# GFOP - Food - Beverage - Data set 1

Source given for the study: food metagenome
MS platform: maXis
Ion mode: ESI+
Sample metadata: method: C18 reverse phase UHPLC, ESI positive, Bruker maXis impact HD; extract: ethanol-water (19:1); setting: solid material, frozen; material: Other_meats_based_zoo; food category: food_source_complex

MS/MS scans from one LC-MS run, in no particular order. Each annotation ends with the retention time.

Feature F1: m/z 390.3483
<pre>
95.084 | 35
109.076 | 248 C6H9N2+
110.077 | 32
126.022 | 179
126.102 | 265 C6H12N3+
390.349 | 999 C24H44N3O+ precursor
</pre>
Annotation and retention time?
C24H44N3O+; most likely C24H43N3O as [M+H]+. No structure assigned. Retention time: 7.35 min.

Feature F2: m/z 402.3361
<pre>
103.054 | 38
121.064 | 999 C8H9O+
122.068 | 76
138.091 | 157 C8H12NO+
308.297 | 22
402.337 | 184 C26H44NO2+ precursor
</pre>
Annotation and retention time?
C26H44NO2+; most likely C26H43NO2 as [M+H]+. No structure assigned. Retention time: 8.74 min.

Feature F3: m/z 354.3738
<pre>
97.102 | 38 C7H13+
284.301 | 43
298.309 | 45 C19H40NO+ loss of C4H8
336.362 | 104 C23H46N+ loss of H2O
354.374 | 999 C23H48NO+ precursor
</pre>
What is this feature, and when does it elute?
Composition C23H48NO+; not identified further. Retention time: 10.97 min.

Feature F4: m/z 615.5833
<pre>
72.081 | 57 C4H10N+
333.328 | 23
334.310 | 781 C22H40NO+
335.314 | 180
336.326 | 778 C22H42NO+
337.330 | 192
338.334 | 25
351.338 | 999 C22H43N2O+
352.340 | 248
353.353 | 966 C22H45N2O+
354.356 | 265
355.362 | 34
612.553 | 23
615.583 | 432 C40H75N2O2+ precursor
</pre>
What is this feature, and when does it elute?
C40H75N2O2+; most likely C40H74N2O2 as [M+H]+. No structure assigned. Class: Fatty Acyls. Retention time: 11.30 min.
Chance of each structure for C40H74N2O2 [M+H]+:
- 0.18 CCCCCC=CCC=CCCCCCCCC(=O)NCCCCNC(=O)CCCCCCCC=CCCCCCCCC (in silico)
- 0.05 CCCCCC=CCC=CCCCCCCCC(=O)NCC(C)CNC(=O)CCCCCCCC=CCCCCCCCC (in silico)
- 0.77 not listed

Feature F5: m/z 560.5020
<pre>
282.280 | 307 C18H36NO+
308.297 | 131
560.504 | 999 C34H67NNaO3+ precursor
</pre>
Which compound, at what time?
C34H67NNaO3+; most likely C34H67NO3 as [M+Na]+. No structure assigned. Another ion of the same compound would help confirm this. Retention time: 12.42 min.

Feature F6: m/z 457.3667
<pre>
95.086 | 240 C7H11+
107.085 | 257 C8H11+
121.101 | 222 C9H13+
123.115 | 187
135.116 | 288 C10H15+
147.115 | 190
149.133 | 186 C11H17+
158.060 | 242
163.148 | 799 C12H19+
177.160 | 196
189.163 | 465 C14H21+
191.180 | 465
201.166 | 210
203.179 | 612 C15H23+
231.210 | 268 C17H27+
297.258 | 180 C22H33+ loss of C8H16O3
411.363 | 999 C29H47O+ loss of CH2O2
412.364 | 265
</pre>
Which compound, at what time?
C30H49O3+; most likely C30H48O3 as [M+H]+. No structure assigned. Retention time: 8.36 min.
Chance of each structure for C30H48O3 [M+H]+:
- 0.30 Oleanolic acid, CC1(C)CCC2(C(=O)O)CCC3(C)C(=CCC4C5(C)CCC(O)C(C)(C)C5CCC43C)C2C1
- 0.15 Ursolic acid, CC1CCC2(C(=O)O)CCC3(C)C(=CCC4C5(C)CCC(O)C(C)(C)C5CCC43C)C2C1C
- 0.08 CC(C)=C1CCC2(C(=O)O)CCC3(C)C(CCC4C5(C)CCC(O)C(C)(C)C5CCC43C)C12
- 0.04 28-oxoallobetulin, CC1(C)CCC23CCC4(C)C(CCC5C6(C)CCC(O)C(C)(C)C6CCC54C)C2C1OC3=O
- 0.03 Maprounic acid, CC1(C)CCC2(C(=O)O)CC=C3C(C)(CCC4C3(C)CCC3C(C)(C)C(O)CCC43C)C2C1
- 0.40 not listed

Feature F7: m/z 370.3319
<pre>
86.097 | 851 C5H12N+
87.101 | 87
95.088 | 115
109.099 | 60
132.102 | 999 C6H14NO2+
133.101 | 53 C10H13+
311.294 | 180
368.430 | 82
</pre>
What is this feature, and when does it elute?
Leu-C16:0, C22H43NO3, [M+H]+, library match (level 2). SMILES CCCCCCCCCCCCCCCC(=O)NC(CC(C)C)C(=O)O Chain, branch and double-bond positions are not determined. Retention time: 8.87 min.

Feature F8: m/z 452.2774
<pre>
104.107 | 307 C5H14NO+
124.999 | 126
140.067 | 61
155.009 | 46
184.075 | 250 C12H10NO+
280.262 | 214 C18H34NO+ loss of C3H9O6P
311.258 | 999 C19H35O3+ loss of C2H8NO4P
312.259 | 192
313.266 | 41
</pre>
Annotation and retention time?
Composition C21H43NO7P+; not identified further. Retention time: 6.57 min.

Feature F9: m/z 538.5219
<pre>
135.115 | 48
149.133 | 41 C11H17+
153.129 | 27
163.147 | 30
238.251 | 39
247.242 | 54 C18H31+
256.264 | 999 C16H34NO+
257.267 | 186
265.253 | 172 C18H33O+
266.256 | 39
282.279 | 606 C18H36NO+
283.282 | 138
300.290 | 75 C18H38NO2+
492.517 | 58
493.515 | 27
520.510 | 349 C34H66NO2+ loss of H2O
521.511 | 145
538.521 | 75 C34H68NO3+ precursor
</pre>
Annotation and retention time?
C34H68NO3+; most likely C34H67NO3 as [M+H]+. No structure assigned. Retention time: 10.73 min.

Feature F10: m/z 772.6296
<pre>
121.102 | 29
135.119 | 26
184.074 | 102 C9H12O4+•
195.002 | 42
247.242 | 56 C18H31+
264.269 | 117 C18H34N+
282.280 | 205 C18H36NO+
283.286 | 38
300.294 | 39
328.322 | 104
574.554 | 55 C38H72NO2+ loss of C6H14O7
575.559 | 42
592.567 | 999 C38H74NO3+ loss of C6H12O6
593.571 | 471
594.575 | 87
610.577 | 367 C38H76NO4+ loss of C6H10O5
611.580 | 141
612.587 | 33
</pre>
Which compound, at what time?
Composition C44H86NO9+; not identified further. Retention time: 11.26 min.

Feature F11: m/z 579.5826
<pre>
86.097 | 86 C5H12N+
239.236 | 22
324.327 | 285
325.331 | 61
341.353 | 999 C21H45N2O+
342.358 | 289
343.357 | 26
369.386 | 22
579.583 | 204 C37H75N2O2+ precursor
</pre>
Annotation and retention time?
C37H75N2O2+; most likely C37H74N2O2 as [M+H]+. No structure assigned. Retention time: 11.93 min.
Chance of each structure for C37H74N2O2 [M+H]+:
- 0.19 CCCCCCCCCCCCCCCC(=O)NCCCCCNC(=O)CCCCCCCCCCCCCCC (in silico)
- 0.81 not listed

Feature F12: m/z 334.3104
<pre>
72.082 | 159 C4H10N+
95.087 | 52
98.060 | 411 C5H8NO+
123.116 | 81 C9H15+
126.092 | 123 C7H12NO+
140.107 | 309 C8H14NO+ loss of C14H26
154.123 | 172 C9H16NO+ loss of C13H24
168.137 | 210
182.153 | 68 C11H20NO+ loss of C11H20
196.175 | 101
210.185 | 63 C13H24NO+ loss of C9H16
224.206 | 65
238.216 | 51 C15H28NO+ loss of C7H12
252.232 | 53 C16H30NO+ loss of C6H10
332.328 | 73
334.311 | 999 C22H40NO+ precursor
</pre>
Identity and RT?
Composition C22H40NO+; not identified further. Class: Pyrrolidines. Retention time: 9.06 min.

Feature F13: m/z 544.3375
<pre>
86.097 | 86 C5H12N+
104.107 | 159 C5H14NO+
125.000 | 41
135.117 | 21
146.981 | 715 C2H5NaO4P+
164.992 | 34
184.073 | 999
185.077 | 57
240.100 | 25
258.111 | 22
339.290 | 562 C21H39O3+
340.292 | 171
341.295 | 24
361.271 | 27
485.265 | 562 C23H43NaO7P+ loss of C3H9N
486.266 | 154
528.346 | 35
544.338 | 235 C26H52NNaO7P+ precursor
</pre>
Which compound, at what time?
Composition C26H52NNaO7P+; not identified further. Retention time: 7.08 min.

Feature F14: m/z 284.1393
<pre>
114.066 | 94
130.028 | 40
130.065 | 999 C9H8N+ indolylmethyl (quinolinium)
131.071 | 146
132.080 | 60 C9H10N+ (piece *Cc1c[nH]c2ccccc12)
159.092 | 48 C10H11N2+ tryptophan immonium
170.059 | 61
222.161 | 62
252.169 | 102
</pre>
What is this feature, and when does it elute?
[M+H]+, C16H17N3O2, O=C1NC(Cc2c[nH]c3ccccc23)C(=O)N2CCCC12, cyclo(L-Trp-L-Pro) [level 2]. Retention time: 3.82 min.

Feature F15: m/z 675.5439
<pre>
124.999 | 26
184.073 | 999 C5H15NO4P+
185.077 | 57
575.504 | 155
576.507 | 51
672.489 | 190
673.501 | 139
675.543 | 26 C37H76N2O6P+ precursor
</pre>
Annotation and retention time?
[M+H]+ of SM 32:1;O2, C37H75N2O6P (rule-based lipid annotation). Retention time: 10.05 min.

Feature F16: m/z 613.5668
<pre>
72.081 | 20
333.326 | 27
334.311 | 730 C22H40NO+
335.315 | 202
337.274 | 55
339.290 | 25
351.337 | 999 C22H43N2O+
352.340 | 234
353.346 | 31
599.504 | 33
613.568 | 224 C40H73N2O2+ precursor
</pre>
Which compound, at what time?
C40H73N2O2+; most likely C40H72N2O2 as [M+H]+. No structure assigned. Retention time: 10.82 min.
Chance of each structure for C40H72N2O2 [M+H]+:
- 0.46 CCCCCC=CCC=CCCCCCCCC(=O)NCCCCNC(=O)CCCCCCCC=CCC=CCCCCC
- 0.29 CCCCCC=CCC=CCCCCCCCC(=O)NCC(C)CNC(=O)CCCCCCCC=CCC=CCCCCC
- 0.25 not listed

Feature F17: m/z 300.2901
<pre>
62.061 | 175 C2H8NO+
71.086 | 48 C5H11+
80.051 | 50
81.071 | 60
85.101 | 229 C6H13+
95.085 | 273
109.101 | 110
239.239 | 95
282.279 | 999 C18H36NO+ loss of H2O
283.264 | 928 C18H35O2+ loss of NH3
284.267 | 141
</pre>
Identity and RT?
Putatively Palmitoylethanolamide (C18H37NO2, [M+H]+): CCCCCCCCCCCCCCCC(=O)NCCO Lipid shorthand: NAE 16:0. Chain, branch and double-bond positions are not determined. Retention time: 7.97 min.

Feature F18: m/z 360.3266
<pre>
103.054 | 31
105.070 | 999 C8H9+
106.073 | 50
122.097 | 161 C8H12N+
256.264 | 51 C16H34NO+ loss of C8H8
360.326 | 417 C24H42NO+ precursor
</pre>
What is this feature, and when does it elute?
C24H42NO+; most likely C24H41NO as [M+H]+. No structure assigned. Class: Fatty Acyls. Retention time: 9.42 min.
Chance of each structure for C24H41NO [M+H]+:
- 0.30 C16 0 N-Acyl 2-phenylethylamine, CCCCCCCCCCCCCCCC(=O)NCCc1ccccc1
- 0.70 not listed

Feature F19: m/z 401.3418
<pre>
95.086 | 216 C7H11+
109.101 | 94 C8H13+
123.117 | 87 C9H15+
133.101 | 74 C10H13+
135.116 | 105 C10H15+
145.100 | 87 C11H13+
147.116 | 132 C11H15+
149.097 | 66
149.132 | 78 C11H17+
157.099 | 149
159.118 | 111
163.113 | 70
175.111 | 179 C12H15O+
207.208 | 65
365.322 | 140
383.331 | 288 C27H43O+ loss of H2O
384.335 | 92
401.341 | 999 C27H45O2+ precursor
</pre>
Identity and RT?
C27H45O2+; most likely C27H44O2 as [M+H]+. No structure assigned. Class: Steroids and steroid derivatives. Retention time: 9.47 min.
Chance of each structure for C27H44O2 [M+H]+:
- 0.30 7-Oxocholesterol, CC(C)CCCC(C)C1CCC2C3C(=O)C=C4CC(O)CCC4(C)C3CCC12C
- 0.05 CC(C)CCCC(C)C1CCC2C3C(C=O)=C4CC(O)CCC4(C)C3CCC12C
- 0.05 alfacalcidol, C=C1C(=CC=C2CCCC3(C)C2CCC3C(C)CCCC(C)C)CC(O)CC1O
- 0.60 not listed

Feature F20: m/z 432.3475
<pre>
95.083 | 43
103.053 | 45
120.081 | 999 C8H10N+
121.083 | 69
163.108 | 44
164.086 | 49
165.089 | 198
166.086 | 605 C9H12NO2+
390.348 | 39
430.395 | 86
</pre>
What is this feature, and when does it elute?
[M+H]+ of C27H45NO3: N-Stearoyl phenylalanine, CCCCCCCCCCCCCCCCCC(=O)NC(Cc1ccccc1)C(=O)O, or an isomer much like it. Retention time: 9.41 min.
Chance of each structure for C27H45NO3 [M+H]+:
- 0.95 N-Stearoyl phenylalanine, CCCCCCCCCCCCCCCCCC(=O)NC(Cc1ccccc1)C(=O)O
- 0.05 not listed

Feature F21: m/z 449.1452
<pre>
147.042 | 160
148.046 | 27
167.034 | 241 C8H7O4+
168.034 | 23
287.092 | 999 C16H15O5+ loss of C6H10O5
288.097 | 150
289.092 | 25
447.163 | 47
</pre>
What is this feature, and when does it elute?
C22H25O10+; most likely C22H24O10 as [M+H]+. No structure assigned. Retention time: 4.16 min.
Chance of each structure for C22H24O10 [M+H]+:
- 0.35 Sakuranin, COc1cc2c(c(OC3OC(CO)C(O)C(O)C3O)c1)C(=O)CC(c1ccc(O)cc1)O2
- 0.12 COc1cc(O)c2c(c1)OC(c1ccc(OC3OC(CO)C(O)C(O)C3O)cc1)CC2=O
- 0.53 not listed

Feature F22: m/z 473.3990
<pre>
111.118 | 55 C8H15+
137.097 | 36
147.079 | 100 C10H11O+
149.096 | 112 C10H13O+
164.082 | 177
165.091 | 999 C10H13O2+
166.092 | 134
189.126 | 32 C13H17O+
205.122 | 84
207.101 | 944 C12H15O3+
208.104 | 179
430.381 | 582
431.386 | 165
432.386 | 65
</pre>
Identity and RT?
C31H52O3, [M+H]+: alpha-TOCHOPHERYL ACETATE or an isomer (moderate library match). CC(=O)Oc1c(C)c(C)c2c(c1C)CCC(C)(CCCC(C)CCCC(C)CCCC(C)C)O2 Chain isomers are possible. Retention time: 11.44 min.

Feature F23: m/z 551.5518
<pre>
86.097 | 149 C5H12N+
103.124 | 33
133.102 | 41 C10H13+
285.296 | 30
296.295 | 334 C19H38NO+
297.297 | 90
313.322 | 932 C19H41N2O+
314.325 | 212
315.326 | 39
324.327 | 212 C21H42NO+
325.330 | 52
341.353 | 999 C21H45N2O+
342.355 | 220
343.360 | 36
369.385 | 83 C23H49N2O+ loss of C12H22O
551.551 | 389 C35H71N2O2+ precursor
</pre>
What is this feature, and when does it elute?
C35H71N2O2+; most likely C35H70N2O2 as [M+H]+. No structure assigned. Retention time: 11.17 min.
Chance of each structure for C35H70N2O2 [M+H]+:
- 0.18 CCCCCCCCCCCCCCCC(=O)NCCCCCNC(=O)CCCCCCCCCCCCC (in silico)
- 0.82 not listed

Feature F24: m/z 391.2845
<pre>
133.101 | 141 C10H13+
135.117 | 154 C10H15+
145.100 | 191 C11H13+
147.116 | 197 C11H15+
157.101 | 121 C12H13+
159.116 | 223
161.132 | 125 C12H17+
173.132 | 195 C13H17+
191.141 | 121
199.147 | 210
203.144 | 161 C14H19O+ loss of C10H20O3
207.139 | 122 C13H19O2+ loss of C11H20O2
213.164 | 229 C16H21+ loss of C8H18O4
319.245 | 181
337.254 | 609 C24H33O+ loss of 3 H2O
338.255 | 140
355.263 | 999 C24H35O2+ loss of 2 H2O
356.268 | 207
</pre>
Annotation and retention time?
C24H39O4+; most likely C24H38O4 as [M+H]+. No structure assigned. Retention time: 6.10 min.

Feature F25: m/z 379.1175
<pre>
107.049 | 85 C7H7O+
141.016 | 37
147.046 | 37
153.018 | 51 C7H5O4+
165.018 | 999 C8H5O4+
166.019 | 97
183.029 | 206 C8H7O5+ loss of C14H12O
273.076 | 181 C15H13O5+ loss of C7H6O
285.077 | 243
</pre>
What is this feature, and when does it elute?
C22H19O6+; most likely C22H18O6 as [M+H]+. No structure assigned. Retention time: 5.91 min.
Chance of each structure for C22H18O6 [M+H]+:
- 0.13 Phelligrin A, O=C1CC(c2ccc(O)cc2)Oc2cc(O)c(Cc3ccccc3O)c(O)c21
- 0.04 O=C1CC(c2ccc(O)cc2)Oc2c(Cc3ccccc3O)c(O)cc(O)c21 (in silico)
- 0.83 not listed
